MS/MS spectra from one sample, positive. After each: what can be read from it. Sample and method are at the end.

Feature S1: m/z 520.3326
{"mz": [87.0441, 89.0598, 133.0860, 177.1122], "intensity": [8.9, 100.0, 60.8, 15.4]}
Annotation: [M+NH4]+ of undecaethylene glycol (C22H46O12); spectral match. OCCOCCOCCOCCOCCOCCOCCOCCOCCOCCOCCO. (Organic oxygen compounds / Organooxygen compounds). Eluted at 2.0 min.
Peaks:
177.1122 = C8H17O4+ from *CCOCCOCCOCCO
133.0860 = C6H13O3+ from *CCOCCOCCO
89.0598 = C4H9O2+ from *CCOCCO
87.0441 = C4H7O2+

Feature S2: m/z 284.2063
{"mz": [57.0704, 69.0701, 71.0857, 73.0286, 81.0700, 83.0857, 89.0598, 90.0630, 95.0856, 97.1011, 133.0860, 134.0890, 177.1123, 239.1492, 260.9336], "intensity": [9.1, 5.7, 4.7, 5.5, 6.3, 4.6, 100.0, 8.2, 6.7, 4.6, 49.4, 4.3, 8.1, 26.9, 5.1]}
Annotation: Ion C12H30NO6+, likely [M+NH4]+ of C12H26O6; structure open. Likely class: Organooxygen compounds. (p = 0.94). Eluted at 1.9 min.
Structure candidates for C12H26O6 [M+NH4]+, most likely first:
3,6,9,12,15-Pentaoxaheptadecan-1-ol, CCOCCOCCOCCOCCOCCO 16%
none of these 84%
Peaks:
239.1492 = C10H23O6+ loss of C2H7N
133.0860 = C6H13O3+ loss of C6H17NO3
97.1011 = C7H13+ loss of C5H17NO6
95.0856 = C7H11+ loss of C5H19NO6
89.0598 = C4H9O2+ loss of C8H21NO4
83.0857 = C6H11+
81.0700 = C6H9+
73.0286 = C3H5O2+
71.0857 = C5H11+
69.0701 = C5H9+
57.0704 = C4H9+

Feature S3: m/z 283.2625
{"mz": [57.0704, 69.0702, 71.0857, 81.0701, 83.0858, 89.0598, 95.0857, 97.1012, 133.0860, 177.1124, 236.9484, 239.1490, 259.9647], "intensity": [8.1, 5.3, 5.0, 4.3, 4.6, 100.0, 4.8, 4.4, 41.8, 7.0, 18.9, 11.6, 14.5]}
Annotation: Ion formula C18H35O2+; adduct and structure open. (p = 1.00). Eluted at 1.9 min.
Peaks:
97.1012 = C7H13+ loss of C11H22O2
95.0857 = C7H11+ loss of C11H24O2
83.0858 = C6H11+
81.0701 = C6H9+
71.0857 = C5H11+
69.0702 = C5H9+
57.0704 = C4H9+

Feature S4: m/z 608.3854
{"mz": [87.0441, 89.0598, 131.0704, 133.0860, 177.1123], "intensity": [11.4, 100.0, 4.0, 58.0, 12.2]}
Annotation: C26H54O14, [M+NH4]+: HO-PEG13-OH or an isomer (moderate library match). OCCOCCOCCOCCOCCOCCOCCOCCOCCOCCOCCOCCOCCO. Eluted at 2.0 min.
Peaks:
177.1123 = C8H17O4+
133.0860 = C6H13O3+
89.0598 = C4H9O2+
87.0441 = C4H7O2+

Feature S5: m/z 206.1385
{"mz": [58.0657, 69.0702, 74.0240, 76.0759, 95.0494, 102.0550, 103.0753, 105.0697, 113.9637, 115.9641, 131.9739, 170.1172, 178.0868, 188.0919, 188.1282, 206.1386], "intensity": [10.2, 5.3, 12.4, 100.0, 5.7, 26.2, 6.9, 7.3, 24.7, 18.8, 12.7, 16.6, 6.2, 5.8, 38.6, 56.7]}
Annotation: C9H19NO4, [M+H]+: Dexpanthenol or an isomer (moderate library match). CC(C)(CO)C(O)C(=O)NCCCO. Belongs to Fatty Acyls. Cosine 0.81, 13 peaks. Eluted at 2.3 min.
Peaks:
206.1386 = precursor
188.1282 = C9H18NO3+ loss of H2O
170.1172 = C9H16NO2+ loss of 2 H2O
103.0753 = C5H11O2+ loss of C4H9NO2
102.0550 = C4H8NO2+ loss of C5H12O2
95.0494 = C6H7O+ loss of C3H13NO3
76.0759 = C3H10NO+ loss of C6H10O3
74.0240 = C2H4NO2+ loss of C7H16O2
69.0702 = C5H9+ loss of C4H11NO4
58.0657 = C3H8N+ loss of C6H12O4

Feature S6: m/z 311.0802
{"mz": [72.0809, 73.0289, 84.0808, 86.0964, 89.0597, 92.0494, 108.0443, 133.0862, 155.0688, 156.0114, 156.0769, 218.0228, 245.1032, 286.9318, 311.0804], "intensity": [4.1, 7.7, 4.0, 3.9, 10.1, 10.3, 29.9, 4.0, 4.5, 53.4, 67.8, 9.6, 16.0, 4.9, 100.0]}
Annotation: C12H14N4O4S, seen as [M+H]+. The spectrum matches Sulfadimethoxine, c1cc(S(=O)(=O)Nc2cc(OC)nc(OC)n2)ccc1N (MSI level 2). The isomer Sulfadoxine (COc1ncnc(NS(=O)(=O)c2ccc(N)cc2)c1OC) fits about as well. Compound class: Benzene and substituted derivatives. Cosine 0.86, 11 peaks. Eluted at 2.2 min.
Peaks:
311.0804 = precursor
245.1032 = C12H13N4O2+ loss of H2O2S
218.0228 = C6H8N3O4S+ loss of C6H7N
156.0769 = C6H10N3O2+ loss of C6H5NO2S
156.0114 = C6H6NO2S+ loss of C6H9N3O2
108.0443 = C6H6NO+
92.0494 = C6H6N+

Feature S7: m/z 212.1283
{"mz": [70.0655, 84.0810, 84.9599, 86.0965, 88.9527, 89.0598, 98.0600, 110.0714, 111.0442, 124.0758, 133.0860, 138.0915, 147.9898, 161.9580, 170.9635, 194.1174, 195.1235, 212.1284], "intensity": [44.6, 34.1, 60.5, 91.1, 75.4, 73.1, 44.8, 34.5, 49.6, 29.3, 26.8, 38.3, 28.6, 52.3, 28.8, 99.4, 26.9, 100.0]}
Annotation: Ion formula C11H18NO3+; adduct and structure open. (p = 1.00). Eluted at 2.1 min.
Peaks:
212.1284 = precursor
194.1174 = C11H16NO2+ loss of H2O
138.0915 = C8H12NO+ loss of C3H6O2
124.0758 = C7H10NO+ loss of C4H8O2
111.0442 = C6H7O2+ loss of C5H11NO
98.0600 = C5H8NO+ loss of C6H10O2
86.0965 = C5H12N+ loss of C6H6O3
84.0810 = C5H10N+ loss of C6H8O3
70.0655 = C4H8N+ loss of C7H10O3

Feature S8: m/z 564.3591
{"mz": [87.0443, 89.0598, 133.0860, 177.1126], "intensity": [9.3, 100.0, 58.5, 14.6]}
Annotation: C24H50O13, [M+NH4]+: dodecaethylene glycol or an isomer (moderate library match). OCCOCCOCCOCCOCCOCCOCCOCCOCCOCCOCCOCCO. Class: Organic oxygen compounds / Organooxygen compounds. Eluted at 2.0 min.
Peaks:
177.1126 = C8H17O4+
133.0860 = C6H13O3+
89.0598 = C4H9O2+
87.0443 = C4H7O2+

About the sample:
Instrument: Q Exactive
Study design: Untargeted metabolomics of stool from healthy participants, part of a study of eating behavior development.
Method: C18 RP-UHPLC, Q Exactive, positive mode
Run type: blank
Project: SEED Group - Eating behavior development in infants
Keywords: Metabolomics
